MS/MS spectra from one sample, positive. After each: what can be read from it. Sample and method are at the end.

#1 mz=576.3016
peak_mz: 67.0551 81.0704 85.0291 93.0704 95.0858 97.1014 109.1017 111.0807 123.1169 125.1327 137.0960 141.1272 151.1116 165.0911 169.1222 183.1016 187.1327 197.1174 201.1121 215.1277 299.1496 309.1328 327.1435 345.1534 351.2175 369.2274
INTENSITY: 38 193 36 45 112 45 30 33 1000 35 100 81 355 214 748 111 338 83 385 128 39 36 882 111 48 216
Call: Likely formula C27H42O12 ([M+NH4]+, ion C27H46NO12+). Estimated probability 0.98. RT 373 s.
Annotated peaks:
81.0704: C6H9+
93.0704: C7H9+
95.0858: C7H11+
97.1014: C7H13+
123.1169: C9H15+
137.0960: C9H13O+
141.1272: C9H17O+
151.1116: C10H15O+
165.0911: C10H13O2+
169.1222: C10H17O2+
183.1016: C10H15O3+
187.1327: C10H19O3+
197.1174: C11H17O3+
201.1121: C10H17O4+
215.1277: C11H19O4+
351.2175: C20H31O5+
369.2274: C20H33O6+

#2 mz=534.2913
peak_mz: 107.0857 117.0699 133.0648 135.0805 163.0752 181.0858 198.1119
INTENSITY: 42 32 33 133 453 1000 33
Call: Likely formula C25H40O11 ([M+NH4]+, ion C25H44NO11+). Likely class: Prenol lipids. Estimated probability 0.93. RT 374 s.
Annotated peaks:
107.0857: C8H11+
135.0805: C9H11O+
163.0752: C10H11O2+
181.0858: C10H13O3+

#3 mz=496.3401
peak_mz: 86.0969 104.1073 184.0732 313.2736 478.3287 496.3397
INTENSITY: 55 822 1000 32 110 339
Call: Fragments are those of a lysophosphatidylcholine. Mass fits LPC 16:0, C24H50NO7P, as [M+H]+. RT 382 s.
Annotated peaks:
86.0969: C5H12N+
104.1073: C5H14NO+
184.0732: C5H15NO4P+
496.3397: C24H51NO7P+ (precursor)

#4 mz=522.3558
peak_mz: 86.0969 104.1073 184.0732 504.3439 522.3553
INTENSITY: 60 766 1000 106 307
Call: lysophosphatidylcholine; LPC 18:1; C26H52NO7P; [M+H]+. RT 391 s.
Annotated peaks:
86.0969: C5H12N+
104.1073: C5H14NO+
184.0732: C5H15NO4P+
522.3553: C26H53NO7P+ (precursor)

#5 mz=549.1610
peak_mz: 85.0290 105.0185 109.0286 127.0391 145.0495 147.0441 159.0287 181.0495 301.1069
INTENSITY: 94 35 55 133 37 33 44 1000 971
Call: Likely formula C26H28O13 ([M+H]+, ion C26H29O13+). Likely class: Flavonoids. Estimated probability 0.99. RT 401 s.
Annotated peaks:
85.0290: C4H5O2+
109.0286: C6H5O2+
127.0391: C6H7O3+
159.0287: C6H7O5+
181.0495: C9H9O4+
301.1069: C17H17O5+

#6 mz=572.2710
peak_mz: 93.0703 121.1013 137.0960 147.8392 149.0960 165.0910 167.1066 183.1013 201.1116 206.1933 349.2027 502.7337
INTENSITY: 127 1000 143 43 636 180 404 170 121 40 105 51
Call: Likely formula C27H38O12 ([M+NH4]+, ion C27H42NO12+). Estimated probability 0.91. RT 409 s.
Annotated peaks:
93.0703: C7H9+
121.1013: C9H13+
137.0960: C9H13O+
149.0960: C10H13O+
165.0910: C10H13O2+
167.1066: C10H15O2+
183.1013: C10H15O3+
349.2027: C20H29O5+

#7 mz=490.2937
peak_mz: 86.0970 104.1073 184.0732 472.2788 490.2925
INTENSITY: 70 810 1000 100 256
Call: lysophosphatidylcholine; LPC 16:3; C24H44NO7P; [M+H]+. The chain is known only by its carbons and double bonds. RT 431 s.
Annotated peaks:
86.0970: C5H12N+
104.1073: C5H14NO+
184.0732: C5H15NO4P+
490.2925: C24H45NO7P+ (precursor)

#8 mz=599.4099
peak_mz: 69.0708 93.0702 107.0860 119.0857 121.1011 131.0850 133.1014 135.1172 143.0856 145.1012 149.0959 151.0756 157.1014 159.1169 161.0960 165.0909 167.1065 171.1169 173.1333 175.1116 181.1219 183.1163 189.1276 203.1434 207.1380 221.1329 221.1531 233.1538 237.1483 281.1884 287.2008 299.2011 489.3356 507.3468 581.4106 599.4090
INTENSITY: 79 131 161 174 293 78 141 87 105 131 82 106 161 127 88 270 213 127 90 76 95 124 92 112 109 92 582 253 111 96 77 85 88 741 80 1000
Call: Composition C40H55O4+; not identified further. Likely class: Prenol lipids. Estimated probability 0.95. RT 438 s.
Annotated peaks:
69.0708: C5H9+
93.0702: C7H9+
107.0860: C8H11+
119.0857: C9H11+
121.1011: C9H13+
133.1014: C10H13+
135.1172: C10H15+
143.0856: C11H11+
145.1012: C11H13+
149.0959: C10H13O+
151.0756: C9H11O2+
157.1014: C12H13+
159.1169: C12H15+
161.0960: C11H13O+
165.0909: C10H13O2+
167.1065: C10H15O2+
171.1169: C13H15+
173.1333: C13H17+
175.1116: C12H15O+
189.1276: C13H17O+
203.1434: C14H19O+
207.1380: C13H19O2+
221.1329: C17H17+
233.1538: C15H21O2+
287.2008: C19H27O2+
299.2011: C20H27O2+
507.3468: C33H47O4+
599.4090: C40H55O4+ (precursor)

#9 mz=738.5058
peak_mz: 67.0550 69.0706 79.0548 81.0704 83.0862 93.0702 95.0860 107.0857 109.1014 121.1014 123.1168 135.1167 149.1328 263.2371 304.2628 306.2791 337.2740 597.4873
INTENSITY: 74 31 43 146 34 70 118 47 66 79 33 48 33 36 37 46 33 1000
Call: [M+H]+ of PE 36:5, C41H72NO8P (rule-based lipid annotation). RT 453 s.
Annotated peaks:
67.0550: C5H7+
79.0548: C6H7+
81.0704: C6H9+
93.0702: C7H9+
95.0860: C7H11+
107.0857: C8H11+
109.1014: C8H13+
121.1014: C9H13+
135.1167: C10H15+
306.2791: C20H36NO+

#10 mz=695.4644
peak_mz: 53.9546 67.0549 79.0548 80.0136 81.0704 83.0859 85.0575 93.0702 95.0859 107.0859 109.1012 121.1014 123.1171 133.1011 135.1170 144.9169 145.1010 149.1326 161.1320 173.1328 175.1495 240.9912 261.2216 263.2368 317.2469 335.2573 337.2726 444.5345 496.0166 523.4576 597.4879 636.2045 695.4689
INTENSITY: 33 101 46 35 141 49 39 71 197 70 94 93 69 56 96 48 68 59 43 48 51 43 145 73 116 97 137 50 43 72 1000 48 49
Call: Likely formula C39H67O8P ([M+H]+, ion C39H68O8P+). Likely class: Glycerophospholipids. Estimated probability 0.97. RT 462 s.
Annotated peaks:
67.0549: C5H7+
79.0548: C6H7+
81.0704: C6H9+
83.0859: C6H11+
93.0702: C7H9+
95.0859: C7H11+
107.0859: C8H11+
109.1012: C8H13+
121.1014: C9H13+
123.1171: C9H15+
133.1011: C10H13+
135.1170: C10H15+
145.1010: C11H13+
149.1326: C11H17+
173.1328: C13H17+
175.1495: C13H19+
240.9912: C9H6O6P+
261.2216: C18H29O+
597.4879: C39H65O4+
695.4689: C39H68O8P+ (precursor)

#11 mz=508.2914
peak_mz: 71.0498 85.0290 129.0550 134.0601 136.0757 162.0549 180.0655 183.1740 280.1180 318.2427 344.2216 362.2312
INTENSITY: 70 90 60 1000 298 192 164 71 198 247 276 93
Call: Likely formula C27H41NO8 ([M+H]+, ion C27H42NO8+). Estimated probability 0.93. RT 464 s.
Chance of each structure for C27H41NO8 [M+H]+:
CCCCCCCCCCCC(=O)NC(=Cc1ccc(OC2OC(C)C(O)C(O)C2O)cc1)C(=O)O (in silico) (19%)
not listed (81%)
Annotated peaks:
71.0498: C4H7O+
85.0290: C4H5O2+
129.0550: C6H9O3+
134.0601: C8H8NO+
136.0757: C8H10NO+
162.0549: C9H8NO2+
180.0655: C9H10NO3+
280.1180: C14H18NO5+
318.2427: C20H32NO2+

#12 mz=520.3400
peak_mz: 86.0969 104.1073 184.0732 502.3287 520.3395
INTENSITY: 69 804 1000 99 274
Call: Fragments are those of a lysophosphatidylcholine. Mass fits LPC 18:2, C26H50NO7P, as [M+H]+. The chain is known only by its carbons and double bonds. RT 473 s.
Annotated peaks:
86.0969: C5H12N+
104.1073: C5H14NO+
184.0732: C5H15NO4P+
520.3395: C26H51NO7P+ (precursor)

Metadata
Sample origin: Valeriana officinalis
MS platform: Orbitrap Fusion
Setting: botanical garden, adult live plants
Material: leaf
Title: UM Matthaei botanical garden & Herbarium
Keywords: Plant peptides
